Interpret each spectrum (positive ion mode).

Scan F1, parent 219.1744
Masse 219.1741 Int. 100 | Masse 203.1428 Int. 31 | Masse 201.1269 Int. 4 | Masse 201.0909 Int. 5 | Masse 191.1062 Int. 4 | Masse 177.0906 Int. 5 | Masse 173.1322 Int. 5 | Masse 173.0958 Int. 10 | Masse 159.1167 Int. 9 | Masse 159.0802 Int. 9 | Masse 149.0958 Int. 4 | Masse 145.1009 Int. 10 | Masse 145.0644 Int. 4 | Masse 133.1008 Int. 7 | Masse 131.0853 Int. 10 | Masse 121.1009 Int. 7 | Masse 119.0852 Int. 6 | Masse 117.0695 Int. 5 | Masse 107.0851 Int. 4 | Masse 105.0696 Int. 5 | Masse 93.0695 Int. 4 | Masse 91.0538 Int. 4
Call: Composition C15H23O+; not identified further. Estimated probability 1.00. Retention 15.0 min.
Fragment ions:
91.0538: C7H7+
93.0695: C7H9+
105.0696: C8H9+
107.0851: C8H11+
117.0695: C9H9+
119.0852: C9H11+
121.1009: C9H13+ (C6H10O lost)
131.0853: C10H11+ (C5H12O lost)
133.1008: C10H13+ (C5H10O lost)
145.1009: C11H13+ (C4H10O lost)
149.0958: C10H13O+ (C5H10 lost)
159.1167: C12H15+ (C3H8O lost)
173.1322: C13H17+ (C2H6O lost)
203.1428: C14H19O+ (CH4 lost)
219.1741: C15H23O+ precursor

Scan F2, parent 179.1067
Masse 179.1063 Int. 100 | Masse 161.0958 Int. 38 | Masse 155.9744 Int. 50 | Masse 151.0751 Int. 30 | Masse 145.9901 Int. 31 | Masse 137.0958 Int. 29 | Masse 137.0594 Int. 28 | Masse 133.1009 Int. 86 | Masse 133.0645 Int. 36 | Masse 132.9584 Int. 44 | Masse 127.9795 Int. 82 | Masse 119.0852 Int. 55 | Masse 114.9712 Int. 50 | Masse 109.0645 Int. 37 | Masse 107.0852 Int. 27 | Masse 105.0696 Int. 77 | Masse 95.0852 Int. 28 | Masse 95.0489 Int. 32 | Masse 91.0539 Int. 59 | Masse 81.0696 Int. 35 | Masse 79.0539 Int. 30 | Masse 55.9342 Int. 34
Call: Composition C11H15O2+; not identified further. Estimated probability 1.00. Retention 15.0 min.
Fragment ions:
79.0539: C6H7+
81.0696: C6H9+ (C5H6O2 lost)
91.0539: C7H7+ (C4H8O2 lost)
95.0489: C6H7O+ (C5H8O lost)
95.0852: C7H11+ (C4H4O2 lost)
105.0696: C8H9+ (C3H6O2 lost)
107.0852: C8H11+ (C3H4O2 lost)
109.0645: C7H9O+ (C4H6O lost)
119.0852: C9H11+ (C2H4O2 lost)
133.0645: C9H9O+ (C2H6O lost)
133.1009: C10H13+ (CH2O2 lost)
137.0594: C8H9O2+ (C3H6 lost)
137.0958: C9H13O+ (C2H2O lost)
151.0751: C9H11O2+ (C2H4 lost)
161.0958: C11H13O+ (H2O lost)
179.1063: C11H15O2+ precursor

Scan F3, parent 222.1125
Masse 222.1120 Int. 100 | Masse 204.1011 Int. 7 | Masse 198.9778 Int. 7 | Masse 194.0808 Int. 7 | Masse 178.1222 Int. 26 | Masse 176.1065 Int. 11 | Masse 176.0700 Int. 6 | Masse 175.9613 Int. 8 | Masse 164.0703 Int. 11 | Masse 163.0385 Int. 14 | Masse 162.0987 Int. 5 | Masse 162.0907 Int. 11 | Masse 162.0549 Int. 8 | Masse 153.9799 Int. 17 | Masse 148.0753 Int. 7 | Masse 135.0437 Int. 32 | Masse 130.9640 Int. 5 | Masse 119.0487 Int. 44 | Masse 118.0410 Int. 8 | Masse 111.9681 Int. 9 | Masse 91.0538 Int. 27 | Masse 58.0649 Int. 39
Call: Composition C12H16NO3+; not identified further. Estimated probability 0.99. Retention 15.1 min.
Fragment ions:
58.0649: C3H8N+
91.0538: C7H7+
118.0410: C8H6O+•
119.0487: C8H7O+
135.0437: C8H7O2+ (C4H9NO lost)
148.0753: C9H10NO+ (C3H6O2 lost)
162.0549: C9H8NO2+ (C3H8O lost)
162.0907: C10H12NO+ (C2H4O2 lost)
163.0385: C9H7O3+ (C3H9N lost)
164.0703: C9H10NO2+ (C3H6O lost)
176.0700: C10H10NO2+ (C2H6O lost)
176.1065: C11H14NO+ (CH2O2 lost)
178.1222: C11H16NO+ (CO2 lost)
194.0808: C10H12NO3+ (C2H4 lost)
204.1011: C12H14NO2+ (H2O lost)
222.1120: C12H16NO3+ precursor

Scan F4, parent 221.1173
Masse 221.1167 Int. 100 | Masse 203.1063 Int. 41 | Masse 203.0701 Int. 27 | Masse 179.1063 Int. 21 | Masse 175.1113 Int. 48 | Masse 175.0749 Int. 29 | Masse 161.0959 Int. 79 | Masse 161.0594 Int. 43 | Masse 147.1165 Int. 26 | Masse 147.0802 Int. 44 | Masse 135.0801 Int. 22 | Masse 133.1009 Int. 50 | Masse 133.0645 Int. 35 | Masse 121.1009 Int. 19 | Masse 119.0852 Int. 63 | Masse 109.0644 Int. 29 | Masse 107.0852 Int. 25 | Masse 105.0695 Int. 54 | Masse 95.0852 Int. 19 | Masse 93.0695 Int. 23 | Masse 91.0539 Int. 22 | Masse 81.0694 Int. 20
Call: Ion C13H17O3+, likely [M+H]+ of C13H16O3; structure open. Estimated probability 0.75. Retention 15.1 min.
Fragment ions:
81.0694: C6H9+
91.0539: C7H7+
93.0695: C7H9+
95.0852: C7H11+
105.0695: C8H9+
107.0852: C8H11+
109.0644: C7H9O+
119.0852: C9H11+
121.1009: C9H13+
133.0645: C9H9O+ (C4H8O2 lost)
133.1009: C10H13+ (C3H4O3 lost)
135.0801: C9H11O+ (C4H6O2 lost)
147.0802: C10H11O+ (C3H6O2 lost)
147.1165: C11H15+ (C2H2O3 lost)
161.0594: C10H9O2+ (C3H8O lost)
161.0959: C11H13O+ (C2H4O2 lost)
175.0749: C11H11O2+ (C2H6O lost)
175.1113: C12H15O+ (CH2O2 lost)
179.1063: C11H15O2+ (C2H2O lost)
203.1063: C13H15O2+ (H2O lost)
221.1167: C13H17O3+ precursor

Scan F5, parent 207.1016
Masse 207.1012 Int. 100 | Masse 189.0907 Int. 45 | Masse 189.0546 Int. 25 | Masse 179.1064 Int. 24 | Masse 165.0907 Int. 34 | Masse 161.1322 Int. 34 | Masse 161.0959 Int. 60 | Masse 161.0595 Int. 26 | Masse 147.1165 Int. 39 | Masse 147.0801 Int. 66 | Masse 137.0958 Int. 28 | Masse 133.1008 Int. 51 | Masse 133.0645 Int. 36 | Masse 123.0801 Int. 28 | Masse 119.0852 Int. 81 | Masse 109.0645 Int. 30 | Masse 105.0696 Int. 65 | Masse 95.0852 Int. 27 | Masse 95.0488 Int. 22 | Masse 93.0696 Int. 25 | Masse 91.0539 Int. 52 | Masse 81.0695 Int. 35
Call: Composition C12H15O3+; not identified further. Estimated probability 1.00. Retention 15.1 min.
Fragment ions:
81.0695: C6H9+
91.0539: C7H7+
93.0696: C7H9+
95.0488: C6H7O+
95.0852: C7H11+
105.0696: C8H9+
109.0645: C7H9O+ (C5H6O2 lost)
119.0852: C9H11+ (C3H4O3 lost)
123.0801: C8H11O+ (C4H4O2 lost)
133.0645: C9H9O+ (C3H6O2 lost)
133.1008: C10H13+ (C2H2O3 lost)
137.0958: C9H13O+ (C3H2O2 lost)
147.0801: C10H11O+ (C2H4O2 lost)
161.0595: C10H9O2+ (C2H6O lost)
161.0959: C11H13O+ (CH2O2 lost)
165.0907: C10H13O2+ (C2H2O lost)
179.1064: C11H15O2+ (CO lost)
189.0907: C12H13O2+ (H2O lost)
207.1012: C12H15O3+ precursor

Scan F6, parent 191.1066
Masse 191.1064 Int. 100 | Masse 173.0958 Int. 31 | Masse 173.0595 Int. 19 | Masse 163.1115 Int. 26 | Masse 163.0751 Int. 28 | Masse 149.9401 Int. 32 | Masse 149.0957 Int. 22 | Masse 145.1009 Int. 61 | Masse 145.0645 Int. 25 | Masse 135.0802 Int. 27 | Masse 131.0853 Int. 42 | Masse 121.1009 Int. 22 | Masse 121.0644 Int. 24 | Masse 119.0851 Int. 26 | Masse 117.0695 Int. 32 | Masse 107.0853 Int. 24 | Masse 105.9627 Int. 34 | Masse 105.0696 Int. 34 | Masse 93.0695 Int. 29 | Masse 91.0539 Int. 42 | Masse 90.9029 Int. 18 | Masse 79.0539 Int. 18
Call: Composition C12H15O2+; not identified further. Estimated probability 1.00. Retention 15.1 min.
Fragment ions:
79.0539: C6H7+
91.0539: C7H7+
93.0695: C7H9+ (C5H6O2 lost)
105.0696: C8H9+ (C4H6O2 lost)
107.0853: C8H11+ (C4H4O2 lost)
117.0695: C9H9+ (C3H6O2 lost)
119.0851: C9H11+ (C3H4O2 lost)
121.0644: C8H9O+ (C4H6O lost)
121.1009: C9H13+ (C3H2O2 lost)
131.0853: C10H11+ (C2H4O2 lost)
135.0802: C9H11O+ (C3H4O lost)
145.0645: C10H9O+ (C2H6O lost)
145.1009: C11H13+ (CH2O2 lost)
149.0957: C10H13O+ (C2H2O lost)
163.0751: C10H11O2+ (C2H4 lost)
163.1115: C11H15O+ (CO lost)
173.0958: C12H13O+ (H2O lost)
191.1064: C12H15O2+ precursor

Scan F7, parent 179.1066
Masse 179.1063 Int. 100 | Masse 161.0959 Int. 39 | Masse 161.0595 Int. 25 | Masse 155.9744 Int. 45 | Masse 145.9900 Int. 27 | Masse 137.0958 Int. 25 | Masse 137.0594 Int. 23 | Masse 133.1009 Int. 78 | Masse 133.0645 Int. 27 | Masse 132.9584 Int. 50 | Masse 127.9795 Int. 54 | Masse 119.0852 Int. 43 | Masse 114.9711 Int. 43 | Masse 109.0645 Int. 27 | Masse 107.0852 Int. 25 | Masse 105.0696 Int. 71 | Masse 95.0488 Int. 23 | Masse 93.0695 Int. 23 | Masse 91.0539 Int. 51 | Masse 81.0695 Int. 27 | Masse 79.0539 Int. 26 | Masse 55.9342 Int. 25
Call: Composition C11H15O2+; not identified further. Estimated probability 1.00. Retention 15.2 min.
Fragment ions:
79.0539: C6H7+
81.0695: C6H9+ (C5H6O2 lost)
91.0539: C7H7+ (C4H8O2 lost)
93.0695: C7H9+ (C4H6O2 lost)
95.0488: C6H7O+ (C5H8O lost)
105.0696: C8H9+ (C3H6O2 lost)
107.0852: C8H11+ (C3H4O2 lost)
109.0645: C7H9O+ (C4H6O lost)
119.0852: C9H11+ (C2H4O2 lost)
133.0645: C9H9O+ (C2H6O lost)
133.1009: C10H13+ (CH2O2 lost)
137.0594: C8H9O2+ (C3H6 lost)
137.0958: C9H13O+ (C2H2O lost)
161.0959: C11H13O+ (H2O lost)
179.1063: C11H15O2+ precursor

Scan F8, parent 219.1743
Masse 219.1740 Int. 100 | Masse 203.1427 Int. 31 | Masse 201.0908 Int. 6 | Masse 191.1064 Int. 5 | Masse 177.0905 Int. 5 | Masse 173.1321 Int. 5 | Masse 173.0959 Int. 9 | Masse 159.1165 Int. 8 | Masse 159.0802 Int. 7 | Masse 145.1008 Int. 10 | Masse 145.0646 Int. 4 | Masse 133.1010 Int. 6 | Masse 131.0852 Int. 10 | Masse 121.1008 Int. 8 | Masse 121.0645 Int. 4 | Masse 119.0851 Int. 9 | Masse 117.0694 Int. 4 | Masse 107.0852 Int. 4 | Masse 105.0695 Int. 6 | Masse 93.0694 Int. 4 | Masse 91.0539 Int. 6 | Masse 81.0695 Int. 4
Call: Composition C15H23O+; not identified further. Estimated probability 1.00. Retention 15.2 min.
Fragment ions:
81.0695: C6H9+
91.0539: C7H7+
93.0694: C7H9+
105.0695: C8H9+
107.0852: C8H11+
117.0694: C9H9+
119.0851: C9H11+
121.0645: C8H9O+ (C7H14 lost)
121.1008: C9H13+ (C6H10O lost)
131.0852: C10H11+ (C5H12O lost)
133.1010: C10H13+ (C5H10O lost)
145.1008: C11H13+ (C4H10O lost)
159.1165: C12H15+ (C3H8O lost)
173.1321: C13H17+ (C2H6O lost)
203.1427: C14H19O+ (CH4 lost)
219.1740: C15H23O+ precursor

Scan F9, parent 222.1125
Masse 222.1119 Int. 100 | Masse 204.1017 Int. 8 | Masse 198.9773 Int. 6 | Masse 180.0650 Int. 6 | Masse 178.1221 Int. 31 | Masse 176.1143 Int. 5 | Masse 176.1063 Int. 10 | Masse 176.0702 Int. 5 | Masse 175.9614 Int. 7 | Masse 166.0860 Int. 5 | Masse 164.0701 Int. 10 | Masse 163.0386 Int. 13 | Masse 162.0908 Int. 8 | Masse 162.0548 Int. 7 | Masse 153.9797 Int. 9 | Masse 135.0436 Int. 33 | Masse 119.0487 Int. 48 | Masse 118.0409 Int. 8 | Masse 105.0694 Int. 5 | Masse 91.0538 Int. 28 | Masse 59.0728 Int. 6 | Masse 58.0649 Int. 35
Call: Composition C12H16NO3+; not identified further. Estimated probability 1.00. Retention 15.2 min.
Fragment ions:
58.0649: C3H8N+
91.0538: C7H7+
105.0694: C8H9+
118.0409: C8H6O+•
119.0487: C8H7O+
135.0436: C8H7O2+ (C4H9NO lost)
162.0548: C9H8NO2+ (C3H8O lost)
162.0908: C10H12NO+ (C2H4O2 lost)
163.0386: C9H7O3+ (C3H9N lost)
164.0701: C9H10NO2+ (C3H6O lost)
166.0860: C9H12NO2+ (C3H4O lost)
176.0702: C10H10NO2+ (C2H6O lost)
176.1063: C11H14NO+ (CH2O2 lost)
178.1221: C11H16NO+ (CO2 lost)
180.0650: C9H10NO3+ (C3H6 lost)
204.1017: C12H14NO2+ (H2O lost)
222.1119: C12H16NO3+ precursor

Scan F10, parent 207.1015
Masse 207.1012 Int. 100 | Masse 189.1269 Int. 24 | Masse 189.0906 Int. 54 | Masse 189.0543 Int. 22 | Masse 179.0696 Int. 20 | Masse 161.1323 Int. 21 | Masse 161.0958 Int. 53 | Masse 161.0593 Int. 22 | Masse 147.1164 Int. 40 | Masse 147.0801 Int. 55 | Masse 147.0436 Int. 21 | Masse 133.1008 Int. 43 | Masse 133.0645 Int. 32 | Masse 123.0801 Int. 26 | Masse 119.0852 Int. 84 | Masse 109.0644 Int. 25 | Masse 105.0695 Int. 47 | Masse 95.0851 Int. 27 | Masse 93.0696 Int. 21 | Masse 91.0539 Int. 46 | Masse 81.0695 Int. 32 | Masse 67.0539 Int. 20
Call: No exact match. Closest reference: Dihydroartemisinin, CC1CCC2C(C)C(O)OC3OC4(C)CCC1C32OO4 ([M+H-2H2O]+ 249.1485), shifted by -42.0470 (-C3H6). That gives C12H15O3+. The scaffold is a hypothesis. Retention 15.2 min.
Fragment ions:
67.0539: C5H7+
81.0695: C6H9+
91.0539: C7H7+
93.0696: C7H9+
95.0851: C7H11+
105.0695: C8H9+
109.0644: C7H9O+ (C5H6O2 lost)
119.0852: C9H11+ (C3H4O3 lost)
123.0801: C8H11O+ (C4H4O2 lost)
133.0645: C9H9O+ (C3H6O2 lost)
133.1008: C10H13+ (C2H2O3 lost)
147.0801: C10H11O+ (C2H4O2 lost)
161.0958: C11H13O+ (CH2O2 lost)
189.0906: C12H13O2+ (H2O lost)
207.1012: C12H15O3+ precursor

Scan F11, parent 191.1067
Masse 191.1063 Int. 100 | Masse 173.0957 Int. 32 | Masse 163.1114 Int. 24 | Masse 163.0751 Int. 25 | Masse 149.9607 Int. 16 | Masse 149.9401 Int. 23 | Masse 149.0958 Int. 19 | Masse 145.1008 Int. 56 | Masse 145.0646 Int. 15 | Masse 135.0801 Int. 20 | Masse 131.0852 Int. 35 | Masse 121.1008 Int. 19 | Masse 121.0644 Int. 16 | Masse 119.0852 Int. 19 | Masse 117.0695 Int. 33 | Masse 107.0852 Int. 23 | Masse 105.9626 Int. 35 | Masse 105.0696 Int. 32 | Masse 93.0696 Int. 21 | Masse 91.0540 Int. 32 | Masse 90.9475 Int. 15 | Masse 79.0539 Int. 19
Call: Composition C12H15O2+; not identified further. Estimated probability 1.00. Retention 15.2 min.
Possible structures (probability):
CCC=Cc1oc(O)c2c1CCC=C2 as [M+H]+ (0.30)
7-(2-oxocyclopentyl)hept-5-ynoic acid, O=C(O)CCCC#CCC1CCCC1=O as [M+H-H2O]+ (0.05)
2-[4-oxo-5-[(Z)-pent-2-enyl]cyclopent-2-en-1-yl]acetic acid, CCC=CCC1C(=O)C=CC1CC(=O)O as [M+H-H2O]+ (0.04)
none of these (0.61)
Fragment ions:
79.0539: C6H7+
91.0540: C7H7+
93.0696: C7H9+ (C5H6O2 lost)
105.0696: C8H9+ (C4H6O2 lost)
107.0852: C8H11+ (C4H4O2 lost)
117.0695: C9H9+ (C3H6O2 lost)
119.0852: C9H11+ (C3H4O2 lost)
121.0644: C8H9O+ (C4H6O lost)
121.1008: C9H13+ (C3H2O2 lost)
131.0852: C10H11+ (C2H4O2 lost)
135.0801: C9H11O+ (C3H4O lost)
145.0646: C10H9O+ (C2H6O lost)
145.1008: C11H13+ (CH2O2 lost)
149.0958: C10H13O+ (C2H2O lost)
163.0751: C10H11O2+ (C2H4 lost)
163.1114: C11H15O+ (CO lost)
173.0957: C12H13O+ (H2O lost)
191.1063: C12H15O2+ precursor

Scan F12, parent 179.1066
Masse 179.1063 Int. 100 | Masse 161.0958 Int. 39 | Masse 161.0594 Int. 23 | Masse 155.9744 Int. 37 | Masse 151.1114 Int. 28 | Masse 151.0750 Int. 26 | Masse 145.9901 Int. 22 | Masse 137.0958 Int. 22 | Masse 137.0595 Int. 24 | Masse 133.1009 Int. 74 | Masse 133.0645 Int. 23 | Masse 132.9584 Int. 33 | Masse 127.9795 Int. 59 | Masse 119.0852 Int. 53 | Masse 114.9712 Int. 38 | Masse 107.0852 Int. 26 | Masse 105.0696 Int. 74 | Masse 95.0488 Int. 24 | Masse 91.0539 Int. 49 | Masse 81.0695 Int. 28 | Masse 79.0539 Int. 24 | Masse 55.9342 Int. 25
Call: Composition C11H15O2+; not identified further. Estimated probability 1.00. Retention 15.3 min.
Fragment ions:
79.0539: C6H7+
81.0695: C6H9+ (C5H6O2 lost)
91.0539: C7H7+ (C4H8O2 lost)
95.0488: C6H7O+ (C5H8O lost)
105.0696: C8H9+ (C3H6O2 lost)
107.0852: C8H11+ (C3H4O2 lost)
119.0852: C9H11+ (C2H4O2 lost)
133.0645: C9H9O+ (C2H6O lost)
133.1009: C10H13+ (CH2O2 lost)
137.0595: C8H9O2+ (C3H6 lost)
137.0958: C9H13O+ (C2H2O lost)
151.0750: C9H11O2+ (C2H4 lost)
151.1114: C10H15O+ (CO lost)
161.0958: C11H13O+ (H2O lost)
179.1063: C11H15O2+ precursor

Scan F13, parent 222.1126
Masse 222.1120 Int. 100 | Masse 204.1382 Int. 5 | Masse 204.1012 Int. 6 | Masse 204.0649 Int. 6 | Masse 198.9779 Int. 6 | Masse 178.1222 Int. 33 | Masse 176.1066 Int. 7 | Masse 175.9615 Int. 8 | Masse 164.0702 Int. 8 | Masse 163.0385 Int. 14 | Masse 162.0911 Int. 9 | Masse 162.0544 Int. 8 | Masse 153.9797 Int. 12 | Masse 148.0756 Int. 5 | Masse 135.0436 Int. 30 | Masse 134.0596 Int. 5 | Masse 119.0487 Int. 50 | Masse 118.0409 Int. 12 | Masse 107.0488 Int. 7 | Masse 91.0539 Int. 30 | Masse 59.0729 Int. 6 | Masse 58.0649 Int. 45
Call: Composition C12H16NO3+; not identified further. Estimated probability 1.00. Retention 15.3 min.
Fragment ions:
58.0649: C3H8N+
91.0539: C7H7+
107.0488: C7H7O+
118.0409: C8H6O+•
119.0487: C8H7O+
134.0596: C8H8NO+ (C4H8O2 lost)
135.0436: C8H7O2+ (C4H9NO lost)
148.0756: C9H10NO+ (C3H6O2 lost)
162.0544: C9H8NO2+ (C3H8O lost)
162.0911: C10H12NO+ (C2H4O2 lost)
163.0385: C9H7O3+ (C3H9N lost)
164.0702: C9H10NO2+ (C3H6O lost)
176.1066: C11H14NO+ (CH2O2 lost)
178.1222: C11H16NO+ (CO2 lost)
204.1012: C12H14NO2+ (H2O lost)
222.1120: C12H16NO3+ precursor

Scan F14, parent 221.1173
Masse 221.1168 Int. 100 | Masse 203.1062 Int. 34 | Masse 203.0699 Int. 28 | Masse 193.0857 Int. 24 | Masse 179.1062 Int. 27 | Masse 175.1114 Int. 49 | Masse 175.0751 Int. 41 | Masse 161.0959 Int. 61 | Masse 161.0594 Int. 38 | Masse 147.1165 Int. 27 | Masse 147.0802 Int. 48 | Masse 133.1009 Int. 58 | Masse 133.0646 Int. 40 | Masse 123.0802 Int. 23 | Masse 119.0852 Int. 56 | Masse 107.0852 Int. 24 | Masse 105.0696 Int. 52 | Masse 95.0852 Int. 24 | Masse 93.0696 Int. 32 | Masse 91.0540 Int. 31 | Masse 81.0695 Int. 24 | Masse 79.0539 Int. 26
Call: Composition C13H17O3+; not identified further. Estimated probability 1.00. Retention 15.3 min.
Fragment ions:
79.0539: C6H7+
81.0695: C6H9+
91.0540: C7H7+
93.0696: C7H9+
95.0852: C7H11+
105.0696: C8H9+
107.0852: C8H11+
119.0852: C9H11+
123.0802: C8H11O+ (C5H6O2 lost)
133.0646: C9H9O+ (C4H8O2 lost)
133.1009: C10H13+ (C3H4O3 lost)
147.0802: C10H11O+ (C3H6O2 lost)
147.1165: C11H15+ (C2H2O3 lost)
161.0594: C10H9O2+ (C3H8O lost)
161.0959: C11H13O+ (C2H4O2 lost)
175.0751: C11H11O2+ (C2H6O lost)
175.1114: C12H15O+ (CH2O2 lost)
179.1062: C11H15O2+ (C2H2O lost)
193.0857: C11H13O3+ (C2H4 lost)
203.1062: C13H15O2+ (H2O lost)
221.1168: C13H17O3+ precursor

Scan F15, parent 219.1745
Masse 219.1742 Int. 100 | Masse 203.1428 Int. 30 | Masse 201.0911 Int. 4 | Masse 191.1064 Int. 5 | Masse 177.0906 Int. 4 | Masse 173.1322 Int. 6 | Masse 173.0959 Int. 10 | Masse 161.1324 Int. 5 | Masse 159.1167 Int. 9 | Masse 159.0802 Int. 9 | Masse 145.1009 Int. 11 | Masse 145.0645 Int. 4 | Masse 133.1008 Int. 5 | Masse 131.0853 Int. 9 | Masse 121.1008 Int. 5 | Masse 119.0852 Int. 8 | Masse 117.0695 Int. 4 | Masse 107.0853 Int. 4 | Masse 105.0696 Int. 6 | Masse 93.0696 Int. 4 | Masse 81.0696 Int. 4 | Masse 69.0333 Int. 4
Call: Composition C15H23O+; not identified further. Estimated probability 1.00. Retention 15.3 min.
Fragment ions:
69.0333: C4H5O+
81.0696: C6H9+
93.0696: C7H9+
105.0696: C8H9+
107.0853: C8H11+
117.0695: C9H9+
119.0852: C9H11+
121.1008: C9H13+ (C6H10O lost)
131.0853: C10H11+ (C5H12O lost)
133.1008: C10H13+ (C5H10O lost)
145.1009: C11H13+ (C4H10O lost)
159.1167: C12H15+ (C3H8O lost)
161.1324: C12H17+ (C3H6O lost)
173.1322: C13H17+ (C2H6O lost)
203.1428: C14H19O+ (CH4 lost)
219.1742: C15H23O+ precursor

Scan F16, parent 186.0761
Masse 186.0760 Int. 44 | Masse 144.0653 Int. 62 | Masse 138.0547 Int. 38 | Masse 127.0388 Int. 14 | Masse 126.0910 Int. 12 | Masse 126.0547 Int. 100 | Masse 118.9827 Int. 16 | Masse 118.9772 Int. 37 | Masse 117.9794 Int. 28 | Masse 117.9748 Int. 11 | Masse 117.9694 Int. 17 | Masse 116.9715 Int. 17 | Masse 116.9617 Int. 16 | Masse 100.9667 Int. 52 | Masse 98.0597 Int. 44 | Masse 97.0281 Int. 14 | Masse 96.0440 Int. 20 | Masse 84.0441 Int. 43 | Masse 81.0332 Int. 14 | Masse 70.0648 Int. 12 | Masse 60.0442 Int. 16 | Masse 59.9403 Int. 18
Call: Composition C8H12NO4+; not identified further. Estimated probability 1.00. Retention 15.3 min.
Possible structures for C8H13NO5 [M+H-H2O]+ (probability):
CC(=O)NC1C2OCC(O2)C(O)C1O (0.12)
none of these (0.88)
Fragment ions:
60.0442: C2H6NO+
70.0648: C4H8N+
81.0332: C5H5O+
84.0441: C4H6NO+
96.0440: C5H6NO+ (C3H6O3 lost)
97.0281: C5H5O2+ (C3H7NO2 lost)
98.0597: C5H8NO+ (C3H4O3 lost)
126.0547: C6H8NO2+ (C2H4O2 lost)
127.0388: C6H7O3+ (C2H5NO lost)
138.0547: C7H8NO2+ (CH4O2 lost)
144.0653: C6H10NO3+ (C2H2O lost)
186.0760: C8H12NO4+ precursor

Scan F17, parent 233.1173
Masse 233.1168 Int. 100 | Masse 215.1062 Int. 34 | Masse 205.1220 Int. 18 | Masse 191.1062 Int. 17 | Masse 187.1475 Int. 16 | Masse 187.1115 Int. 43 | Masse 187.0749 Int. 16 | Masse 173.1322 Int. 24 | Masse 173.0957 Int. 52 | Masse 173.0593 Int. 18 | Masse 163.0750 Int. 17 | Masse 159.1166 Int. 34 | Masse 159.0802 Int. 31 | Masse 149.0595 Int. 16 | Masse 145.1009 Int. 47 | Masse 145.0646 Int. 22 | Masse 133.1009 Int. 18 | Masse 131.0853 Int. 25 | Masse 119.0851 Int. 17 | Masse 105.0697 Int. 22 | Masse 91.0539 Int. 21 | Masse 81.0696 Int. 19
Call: Composition C14H17O3+; not identified further. Estimated probability 1.00. Retention 15.3 min.
Fragment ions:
81.0696: C6H9+
91.0539: C7H7+
105.0697: C8H9+
119.0851: C9H11+
131.0853: C10H11+
133.1009: C10H13+
145.0646: C10H9O+ (C4H8O2 lost)
145.1009: C11H13+ (C3H4O3 lost)
149.0595: C9H9O2+ (C5H8O lost)
159.0802: C11H11O+ (C3H6O2 lost)
159.1166: C12H15+ (C2H2O3 lost)
163.0750: C10H11O2+ (C4H6O lost)
173.0593: C11H9O2+ (C3H8O lost)
173.0957: C12H13O+ (C2H4O2 lost)
187.0749: C12H11O2+ (C2H6O lost)
187.1115: C13H15O+ (CH2O2 lost)
191.1062: C12H15O2+ (C2H2O lost)
205.1220: C13H17O2+ (CO lost)
215.1062: C14H15O2+ (H2O lost)
233.1168: C14H17O3+ precursor

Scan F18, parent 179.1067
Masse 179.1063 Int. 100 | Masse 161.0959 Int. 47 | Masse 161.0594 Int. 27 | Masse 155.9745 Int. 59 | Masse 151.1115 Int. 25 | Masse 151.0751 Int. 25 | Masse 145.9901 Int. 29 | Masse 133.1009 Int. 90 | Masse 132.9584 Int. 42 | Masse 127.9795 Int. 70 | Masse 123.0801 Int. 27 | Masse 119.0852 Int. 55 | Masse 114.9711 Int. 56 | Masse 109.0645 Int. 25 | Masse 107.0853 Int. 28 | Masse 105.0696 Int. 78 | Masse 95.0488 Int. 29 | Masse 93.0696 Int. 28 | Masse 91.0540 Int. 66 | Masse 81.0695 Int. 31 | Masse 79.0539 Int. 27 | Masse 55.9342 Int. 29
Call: Composition C11H15O2+; not identified further. Estimated probability 1.00. Retention 15.4 min.
Fragment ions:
79.0539: C6H7+
81.0695: C6H9+ (C5H6O2 lost)
91.0540: C7H7+ (C4H8O2 lost)
93.0696: C7H9+ (C4H6O2 lost)
95.0488: C6H7O+ (C5H8O lost)
105.0696: C8H9+ (C3H6O2 lost)
107.0853: C8H11+ (C3H4O2 lost)
109.0645: C7H9O+ (C4H6O lost)
119.0852: C9H11+ (C2H4O2 lost)
123.0801: C8H11O+ (C3H4O lost)
133.1009: C10H13+ (CH2O2 lost)
151.0751: C9H11O2+ (C2H4 lost)
151.1115: C10H15O+ (CO lost)
161.0959: C11H13O+ (H2O lost)
179.1063: C11H15O2+ precursor

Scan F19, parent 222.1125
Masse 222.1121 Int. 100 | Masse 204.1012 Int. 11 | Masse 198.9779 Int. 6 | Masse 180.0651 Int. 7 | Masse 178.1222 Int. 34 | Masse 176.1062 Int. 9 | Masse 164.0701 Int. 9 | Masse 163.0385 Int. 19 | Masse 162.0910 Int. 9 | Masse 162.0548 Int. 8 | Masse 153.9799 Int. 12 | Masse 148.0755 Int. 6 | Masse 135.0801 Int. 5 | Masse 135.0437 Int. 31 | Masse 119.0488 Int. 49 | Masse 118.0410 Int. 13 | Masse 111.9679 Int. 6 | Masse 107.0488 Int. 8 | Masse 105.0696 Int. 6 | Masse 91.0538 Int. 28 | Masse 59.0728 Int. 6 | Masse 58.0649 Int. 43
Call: Composition C12H16NO3+; not identified further. Estimated probability 1.00. Retention 15.4 min.
Fragment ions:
58.0649: C3H8N+
91.0538: C7H7+
105.0696: C8H9+
107.0488: C7H7O+
118.0410: C8H6O+•
119.0488: C8H7O+
135.0437: C8H7O2+ (C4H9NO lost)
135.0801: C9H11O+ (C3H5NO2 lost)
148.0755: C9H10NO+ (C3H6O2 lost)
162.0548: C9H8NO2+ (C3H8O lost)
162.0910: C10H12NO+ (C2H4O2 lost)
163.0385: C9H7O3+ (C3H9N lost)
164.0701: C9H10NO2+ (C3H6O lost)
176.1062: C11H14NO+ (CH2O2 lost)
178.1222: C11H16NO+ (CO2 lost)
180.0651: C9H10NO3+ (C3H6 lost)
204.1012: C12H14NO2+ (H2O lost)
222.1121: C12H16NO3+ precursor

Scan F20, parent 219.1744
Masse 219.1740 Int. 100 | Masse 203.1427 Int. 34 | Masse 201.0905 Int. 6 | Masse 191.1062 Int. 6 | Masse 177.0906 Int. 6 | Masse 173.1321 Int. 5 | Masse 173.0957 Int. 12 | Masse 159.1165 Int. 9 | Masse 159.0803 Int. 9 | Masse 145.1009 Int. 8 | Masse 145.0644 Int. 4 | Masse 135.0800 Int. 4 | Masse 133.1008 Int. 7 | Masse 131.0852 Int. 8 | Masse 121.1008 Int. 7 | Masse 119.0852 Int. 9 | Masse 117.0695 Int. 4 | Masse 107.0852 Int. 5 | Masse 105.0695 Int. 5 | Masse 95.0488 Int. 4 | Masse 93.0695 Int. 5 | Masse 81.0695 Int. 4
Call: Composition C15H23O+; not identified further. Estimated probability 1.00. Retention 15.4 min.
Fragment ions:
81.0695: C6H9+
93.0695: C7H9+
95.0488: C6H7O+
105.0695: C8H9+
107.0852: C8H11+
117.0695: C9H9+
119.0852: C9H11+
121.1008: C9H13+ (C6H10O lost)
131.0852: C10H11+ (C5H12O lost)
133.1008: C10H13+ (C5H10O lost)
135.0800: C9H11O+ (C6H12 lost)
145.1009: C11H13+ (C4H10O lost)
159.1165: C12H15+ (C3H8O lost)
173.1321: C13H17+ (C2H6O lost)
203.1427: C14H19O+ (CH4 lost)
219.1740: C15H23O+ precursor

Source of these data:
Acquired on: Orbitrap Fusion Lumos
Preparation in this study: Solid-phase extracted (PPL) marine DOM and algal extracts, reversed-phase LC-MS/MS in positive mode on Orbitrap Fusion Lumos.
Material: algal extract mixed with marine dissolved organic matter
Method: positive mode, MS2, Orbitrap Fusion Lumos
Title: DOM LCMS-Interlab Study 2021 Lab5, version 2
